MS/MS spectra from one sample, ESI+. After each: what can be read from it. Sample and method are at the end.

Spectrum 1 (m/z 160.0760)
LARGE, above 33% of base peak: 118.065 [C8H8N+] 160.076 [precursor]
MEDIUM, 8-33%: 113.964 131.974
SMALL, below 8%: 56.943 72.938 90.948 132.081 [C9H10N+]
ID: Ion C10H10NO+, likely [M+H]+ of C10H9NO; structure open. Retention 2.5 min.
Ranked candidates for C10H9NO [M+H]+: 3-Acetylindole, CC(=O)c1c[nH]c2ccccc12 0.15; Indole-3-acetaldehyde, O=CCc1c[nH]c2ccccc12 0.07; other 0.78

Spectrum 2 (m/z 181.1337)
LARGE, above 33% of base peak: 181.134 [precursor]
MEDIUM, 8-33%: 152.095 [C8H12N2O+•] 153.139 [C9H17N2+]
SMALL, below 8%: 68.050 [C4H6N+] 70.066 [C4H8N+] 96.082 [C6H10N+] 97.077 [C5H9N2+] 125.071 [C6H9N2O+] 139.086 [C7H11N2O+] 151.087 [C8H11N2O+] 153.102 [C8H13N2O+] 157.949 163.123 [C10H15N2+] 166.110
ID: The ion is C10H17N2O+. Retention 2.5 min.

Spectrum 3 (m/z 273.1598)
LARGE, above 33% of base peak: 199.123 [C13H15N2+] 227.118 [C14H15N2O+] 237.139 [C16H17N2+] 255.149 [C16H19N2O+] 273.160 [precursor]
MEDIUM, 8-33%: 159.092 [C10H11N2+] 177.103 [C10H13N2O+] 201.103 [C12H13N2O+] 255.114
SMALL, below 8%: 91.055 [C7H7+] 149.108 [C9H13N2+] 182.106 198.116 211.124 [C14H15N2+]
ID: Ion C16H21N2O2+, likely [M+H]+ of C16H20N2O2; structure open. Retention 2.5 min.

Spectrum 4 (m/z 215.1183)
LARGE, above 33% of base peak: 187.123 [C12H15N2+] 215.119 [precursor]
MEDIUM, 8-33%: 139.087 [C7H11N2O+] 160.112 [C11H14N+] 170.096 [C12H12N+] 197.107 [C13H13N2+]
SMALL, below 8%: 70.066 [C4H8N+] 98.061 [C5H8NO+] 121.076 [C7H9N2+] 137.071 [C7H9N2O+] 144.045 [C9H6NO+] 195.093 197.072 198.056
ID: The ion is C13H15N2O+. Retention 2.5 min.

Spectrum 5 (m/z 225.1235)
LARGE, above 33% of base peak: 86.097 [C5H12N+] 94.029 [C5H4NO+]
MEDIUM, 8-33%: 84.081 [C5H10N+] 86.061 [C4H8NO+] 179.118 [C10H15N2O+] 182.084 197.129 [C10H17N2O2+]
SMALL, below 8%: 69.071 [C5H9+] 96.081 [C6H10N+] 132.102 [C6H14NO2+] 169.077 180.081 197.165 215.083
ID: Ion C11H17N2O3+, likely [M+H]+ of C11H16N2O3; structure open. Retention 2.6 min.
Ranked candidates for C11H16N2O3 [M+H]+: 3-methyl-2-(1H-pyrrole-2-carbonylamino)pentanoic acid, CCC(C)C(NC(=O)c1ccc[nH]1)C(=O)O 0.18; other 0.82

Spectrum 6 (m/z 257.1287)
LARGE, above 33% of base peak: 170.060 [C11H8NO+] 188.071 [C11H10NO2+] 216.066 257.128 [precursor]
MEDIUM, 8-33%: 84.081 [C5H10N+] 112.076 [C6H10NO+] 140.071 [C7H10NO2+] 197.071 [C12H9N2O+] 198.055 [C12H8NO2+] 201.139 [C13H17N2+] 229.097 [C13H13N2O2+]
SMALL, below 8%: 115.055 [C9H7+] 142.065 [C10H8N+] 239.117
ID: The ion is C15H17N2O2+. Retention 2.6 min.

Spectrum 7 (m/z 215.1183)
LARGE, above 33% of base peak: 156.081 [C11H10N+] 187.123 [C12H15N2+] 215.118 [precursor]
MEDIUM, 8-33%: 130.066 [C9H8N+] 132.081 [C9H10N+] 139.086 [C7H11N2O+] 160.112 [C11H14N+] 170.096 [C12H12N+] 198.092 [C13H12NO+]
SMALL, below 8%: 81.034 [C5H5O+] 121.076 [C7H9N2+] 129.070 [C10H9+] 188.071 197.108 [C13H13N2+]
ID: The ion is C13H15N2O+. Retention 2.6 min.

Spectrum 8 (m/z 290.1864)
LARGE, above 33% of base peak: 290.186 [precursor]
MEDIUM, 8-33%: 179.118 [C10H15N2O+] 245.165 [C15H21N2O+] 262.192 [C15H24N3O+]
SMALL, below 8%: 120.081 [C8H10N+] 158.060 [C10H8NO+] 191.118 [C11H15N2O+] 201.102 207.149 [C12H19N2O+] 217.168 219.151 230.082 246.103 272.176 [C16H22N3O+]
ID: The ion is C16H24N3O2+. Retention 2.7 min.

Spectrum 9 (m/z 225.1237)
LARGE, above 33% of base peak: 86.061 [C4H8NO+] 86.097 [C5H12N+] 94.029 [C5H4NO+] 179.118 [C10H15N2O+]
MEDIUM, 8-33%: 84.081 [C5H10N+] 97.065 [C6H9O+] 136.113 [C9H14N+] 156.976 169.134 [C9H17N2O+] 182.084 182.117 [C10H16NO2+] 197.108 197.129 [C10H17N2O2+] 215.082
ID: Ion C11H17N2O3+, likely [M+H]+ of C11H16N2O3; structure open. Retention 2.7 min.
Ranked candidates for C11H16N2O3 [M+H]+: 3-methyl-2-(1H-pyrrole-2-carbonylamino)pentanoic acid, CCC(C)C(NC(=O)c1ccc[nH]1)C(=O)O 0.17; other 0.83

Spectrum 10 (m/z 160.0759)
LARGE, above 33% of base peak: 118.065 [C8H8N+] 160.076 [precursor]
MEDIUM, 8-33%: 113.964 132.081 [C9H10N+]
SMALL, below 8%: 56.943 72.938 90.948 131.974 132.044 [C8H6NO+] 142.065 [C10H8N+]
ID: Ion C10H10NO+, likely [M+H]+ of C10H9NO; structure open. Retention 2.7 min.
Ranked candidates for C10H9NO [M+H]+: 3-Acetylindole, CC(=O)c1c[nH]c2ccccc12 0.15; Indole-3-acetaldehyde, O=CCc1c[nH]c2ccccc12 0.07; other 0.78

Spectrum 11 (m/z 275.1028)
LARGE, above 33% of base peak: 130.050 [C5H8NO3+] 229.097 [C13H13N2O2+] 257.091
MEDIUM, 8-33%: 69.034 [C4H5O+] 112.040 [C5H6NO2+] 190.050 [C10H8NO3+] 211.123
SMALL, below 8%: 84.045 [C4H6NO+] 86.061 [C4H8NO+] 116.050 [C8H6N+] 162.055 [C9H8NO2+] 172.039 [C10H6NO2+] 197.070 201.066 [C11H9N2O2+]
ID: Ion C14H15N2O4+, likely [M+H]+ of C14H14N2O4; structure open. Retention 2.8 min.

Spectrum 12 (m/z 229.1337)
LARGE, above 33% of base peak: 130.065 [C9H8N+]
MEDIUM, 8-33%: 212.107 [C14H14NO+] 229.134 [precursor]
SMALL, below 8%: 100.076 [C5H10NO+]
ID: The ion is C14H17N2O+. Retention 2.9 min.

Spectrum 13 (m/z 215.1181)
LARGE, above 33% of base peak: 187.123 [C12H15N2+] 215.118 [precursor]
MEDIUM, 8-33%: 105.070 [C8H9+] 139.086 [C7H11N2O+] 160.112 [C11H14N+] 169.076 [C11H9N2+] 170.097 [C12H12N+] 172.112 [C12H14N+]
SMALL, below 8%: 68.050 [C4H6N+] 70.066 [C4H8N+] 74.097 91.055 [C7H7+] 120.081 [C8H10N+] 197.108 [C13H13N2+]
ID: The ion is C13H15N2O+. Retention 2.9 min.

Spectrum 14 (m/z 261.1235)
LARGE, above 33% of base peak: 70.066 [C4H8N+ pyrrolinium (proline/pyrrolidine immonium)] 136.076 [C8H10NO+ tyrosine immonium]
MEDIUM, 8-33%: 98.061 [C5H8NO+] 107.050 [C7H7O+ hydroxybenzyl] 120.081 155.082 [C7H11N2O2+ from *C1N=C(O)C2CCCN2C1=O] 261.124 [precursor]
SMALL, below 8%: 86.097 147.045 [C9H7O2+] 154.074 188.144 215.118 233.129 [C13H17N2O2+] 243.091
ID: Neutral formula C14H16N2O3 ([M+H]+); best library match cyclo(tyrosyl-prolyl), SMILES O=C1C(Cc2ccc(O)cc2)N=C(O)C2CCCN12. A positional isomer or stereoisomer could give the same spectrum. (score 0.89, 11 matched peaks). Retention 2.9 min.

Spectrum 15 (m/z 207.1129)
LARGE, above 33% of base peak: 86.097 [C5H12N+] 151.050 [C7H7N2O2+] 179.118 [C10H15N2O+] 207.113 [precursor]
MEDIUM, 8-33%: 82.066 [C5H8N+] 94.029 [C5H4NO+] 115.964 120.081 [C8H10N+] 121.029 [C7H5O2+] 122.032 165.066 [C8H9N2O2+]
SMALL, below 8%: 111.055 [C5H7N2O+] 129.996 151.123 [C9H15N2+]
ID: The ion is C11H15N2O2+. Retention 3.0 min.
Ranked candidates for C11H14N2O2 [M+H]+: CC(C)CC1NC(=O)c2cccn2C1=O 0.39; CCC(C)C1NC(=O)c2cccn2C1=O (in silico) 0.08; other 0.53

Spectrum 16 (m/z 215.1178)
LARGE, above 33% of base peak: 187.123 [C12H15N2+] 215.118 [precursor]
MEDIUM, 8-33%: 121.076 [C7H9N2+] 139.087 [C7H11N2O+]
SMALL, below 8%: 68.050 [C4H6N+] 70.066 [C4H8N+] 74.097 80.050 [C5H6N+] 91.055 [C7H7+] 120.081 [C8H10N+] 122.084 160.112 [C11H14N+] 169.076 [C11H9N2+] 170.097 [C12H12N+]
ID: The ion is C13H15N2O+. Retention 3.0 min.

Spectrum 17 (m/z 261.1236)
LARGE, above 33% of base peak: 70.066 [C4H8N+] 120.081 [C8H10N+] 136.076 [C8H10NO+] 214.056 261.121 [precursor]
MEDIUM, 8-33%: 86.097 [C5H12N+] 98.060 [C5H8NO+] 107.050 [C7H7O+] 155.082 [C7H11N2O2+] 215.118 [C13H15N2O+] 233.116 246.028
SMALL, below 8%: 68.050 [C4H6N+] 218.237
ID: cyclo(tyrosyl-prolyl), O=C1NC(Cc2ccc(O)cc2)C(=O)N2CCCC12 or a close isomer (C14H16N2O3, [M+H]+). Retention 3.0 min.
Ranked candidates for C14H16N2O3 [M+H]+: cyclo(tyrosyl-prolyl), O=C1NC(Cc2ccc(O)cc2)C(=O)N2CCCC12 0.99; other 0.01

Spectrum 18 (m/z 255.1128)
LARGE, above 33% of base peak: 237.102 [C15H13N2O+]
MEDIUM, 8-33%: 195.077 238.086 [C15H12NO2+] 255.113 [precursor]
ID: The ion is C15H15N2O2+. Retention 3.1 min.
Ranked candidates for C15H14N2O2 [M+H]+: 2-(3-aminopropyl)benzo[de]isoquinoline-1,3-dione, NCCCN1C(=O)c2cccc3cccc(c23)C1=O 0.07; 3-[2-(1H-indol-3-yl)-2-oxoethylidene]piperidin-2-one, O=C1NCCCC1=CC(=O)c1c[nH]c2ccccc12 0.06; other 0.87

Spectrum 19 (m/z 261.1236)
LARGE, above 33% of base peak: 70.066 [C4H8N+ pyrrolinium (proline/pyrrolidine immonium)] 136.076 [C8H10NO+ tyrosine immonium] 261.125 [precursor]
MEDIUM, 8-33%: 86.097 98.060 [C5H8NO+] 107.049 [C7H7O+ hydroxybenzyl] 120.081 148.076 154.074 155.082 [C7H11N2O2+ from *C1N=C(O)C2CCCN2C1=O] 215.118
SMALL, below 8%: 91.055 187.123 233.129 [C13H17N2O2+]
ID: Putatively cyclo(tyrosyl-prolyl) (C14H16N2O3, [M+H]+): O=C1C(Cc2ccc(O)cc2)N=C(O)C2CCCN12. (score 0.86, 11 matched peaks). Retention 3.1 min.

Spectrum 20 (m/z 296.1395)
LARGE, above 33% of base peak: 250.134 [C16H16N3+] 278.129 [C17H16N3O+] 296.139 [precursor]
MEDIUM, 8-33%: 224.118 [C14H14N3+]
SMALL, below 8%: 74.097
ID: Ion C17H18N3O2+, likely [M+H]+ of C17H17N3O2; structure open. Retention 3.2 min.

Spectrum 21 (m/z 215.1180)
LARGE, above 33% of base peak: 187.123 [C12H15N2+] 215.118 [precursor]
MEDIUM, 8-33%: 68.050 [C4H6N+] 139.087 [C7H11N2O+] 160.112 [C11H14N+] 170.097 [C12H12N+]
SMALL, below 8%: 70.066 [C4H8N+] 74.097 91.055 [C7H7+] 120.081 [C8H10N+] 121.076 [C7H9N2+] 149.942 197.108 [C13H13N2+] 200.094
ID: The ion is C13H15N2O+. Retention 3.2 min.

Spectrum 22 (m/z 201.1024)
LARGE, above 33% of base peak: 184.076 [C12H10NO+]
MEDIUM, 8-33%: 156.081 [C11H10N+] 158.097 [C11H12N+] 201.103 [precursor]
SMALL, below 8%: 122.084
ID: Formula C12H12N2O ([M+H]+), rings plus double bonds: 8. No structure assigned. Retention 3.2 min.

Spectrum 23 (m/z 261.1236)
LARGE, above 33% of base peak: 70.066 [C4H8N+ pyrrolinium (proline/pyrrolidine immonium)] 136.076 [C8H10NO+ tyrosine immonium] 261.124 [precursor]
MEDIUM, 8-33%: 98.061 [C5H8NO+] 107.049 [C7H7O+ hydroxybenzyl] 120.081 155.082 [C7H11N2O2+ from *C1N=C(O)C2CCCN2C1=O] 177.102
SMALL, below 8%: 86.097 147.044 [C9H7O2+] 154.074 205.098 215.118 233.129 [C13H17N2O2+]
ID: [M+H]+ of cyclo(tyrosyl-prolyl) (C14H16N2O3); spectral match. O=C1C(Cc2ccc(O)cc2)N=C(O)C2CCCN12. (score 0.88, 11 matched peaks). Retention 3.2 min.

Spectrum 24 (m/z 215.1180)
LARGE, above 33% of base peak: 187.123 [C12H15N2+] 215.118 [precursor]
MEDIUM, 8-33%: 94.029 [C5H4NO+] 105.070 [C8H9+] 139.087 [C7H11N2O+] 160.112 [C11H14N+] 170.097 [C12H12N+]
SMALL, below 8%: 68.050 [C4H6N+] 74.097 91.055 [C7H7+] 121.076 [C7H9N2+] 122.097 [C8H12N+] 130.066 [C9H8N+]
ID: The ion is C13H15N2O+. Retention 3.3 min.

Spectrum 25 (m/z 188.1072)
LARGE, above 33% of base peak: 118.065 [C8H8N+] 188.107 [precursor]
MEDIUM, 8-33%: 144.081 [C10H10N+] 160.112 [C11H14N+] 167.056 170.060
SMALL, below 8%: 146.060 [C9H8NO+]
ID: The ion is C12H14NO+. Possibly formed in the source. Retention 3.3 min.

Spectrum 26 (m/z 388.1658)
LARGE, above 33% of base peak: 165.066 [C8H9N2O2+] 215.118 [C13H15N2O+] 243.113 [C14H15N2O2+]
MEDIUM, 8-33%: 68.050 [C4H6N+] 120.081 [C8H10N+] 187.124 [C12H15N2+]
SMALL, below 8%: 121.065 [C8H9O+]
ID: Ion C23H22N3O3+, likely [M+H]+ of C23H21N3O3; structure open. Retention 3.3 min.

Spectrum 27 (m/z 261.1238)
LARGE, above 33% of base peak: 70.066 [C4H8N+ pyrrolinium (proline/pyrrolidine immonium)] 136.076 [C8H10NO+ tyrosine immonium] 261.126 [precursor]
MEDIUM, 8-33%: 98.061 [C5H8NO+] 107.050 [C7H7O+ hydroxybenzyl] 120.081 155.082 [C7H11N2O2+ from *C1N=C(O)C2CCCN2C1=O]
SMALL, below 8%: 86.097 113.071 [C5H9N2O+] 147.044 [C9H7O2+] 154.074 215.118 233.129 [C13H17N2O2+]
ID: Neutral formula C14H16N2O3 ([M+H]+); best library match cyclo(tyrosyl-prolyl), SMILES O=C1C(Cc2ccc(O)cc2)N=C(O)C2CCCN12. A positional isomer or stereoisomer could give the same spectrum. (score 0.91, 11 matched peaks). Retention 3.3 min.

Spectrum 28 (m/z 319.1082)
LARGE, above 33% of base peak: 273.102 [C18H13N2O+] 319.108 [precursor]
MEDIUM, 8-33%: 246.091 [C17H12NO+] 291.113 [C18H15N2O2+]
SMALL, below 8%: 74.097 76.915 105.034 [C7H5O+] 144.044 [C9H6NO+] 206.044 244.859 258.079 299.215 301.097 [C19H13N2O2+]
ID: Best ion formula, uncertain: C19H15N2O3+. Retention 3.4 min.

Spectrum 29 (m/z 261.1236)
LARGE, above 33% of base peak: 70.066 [C4H8N+ pyrrolinium (proline/pyrrolidine immonium)] 136.076 [C8H10NO+ tyrosine immonium] 261.125 [precursor]
MEDIUM, 8-33%: 98.061 [C5H8NO+] 107.050 [C7H7O+ hydroxybenzyl] 120.081 154.074 155.082 [C7H11N2O2+ from *C1N=C(O)C2CCCN2C1=O]
SMALL, below 8%: 86.097 147.044 [C9H7O2+] 188.107 [C12H14NO+] 215.117 233.129 [C13H17N2O2+]
ID: Putatively cyclo(tyrosyl-prolyl) (C14H16N2O3, [M+H]+): O=C1C(Cc2ccc(O)cc2)N=C(O)C2CCCN12. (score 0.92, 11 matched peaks). Retention 3.4 min.

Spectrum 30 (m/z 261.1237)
LARGE, above 33% of base peak: 70.066 [C4H8N+ pyrrolinium (proline/pyrrolidine immonium)] 136.076 [C8H10NO+ tyrosine immonium] 261.125 [precursor]
MEDIUM, 8-33%: 98.060 [C5H8NO+] 107.050 [C7H7O+ hydroxybenzyl] 120.081 144.045 155.081 [C7H11N2O2+ from *C1N=C(O)C2CCCN2C1=O]
SMALL, below 8%: 91.055 147.044 [C9H7O2+] 154.074 176.015 215.118 233.128
ID: Putatively cyclo(tyrosyl-prolyl) (C14H16N2O3, [M+H]+): O=C1C(Cc2ccc(O)cc2)N=C(O)C2CCCN12 No standard was run, so an isomer is possible. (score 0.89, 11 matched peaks). Retention 3.5 min.

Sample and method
Source: Bacillus subtilis
This injection: treatment: asulam
Data set: ChemProp2-Xenobiotic Metabolism
Keywords: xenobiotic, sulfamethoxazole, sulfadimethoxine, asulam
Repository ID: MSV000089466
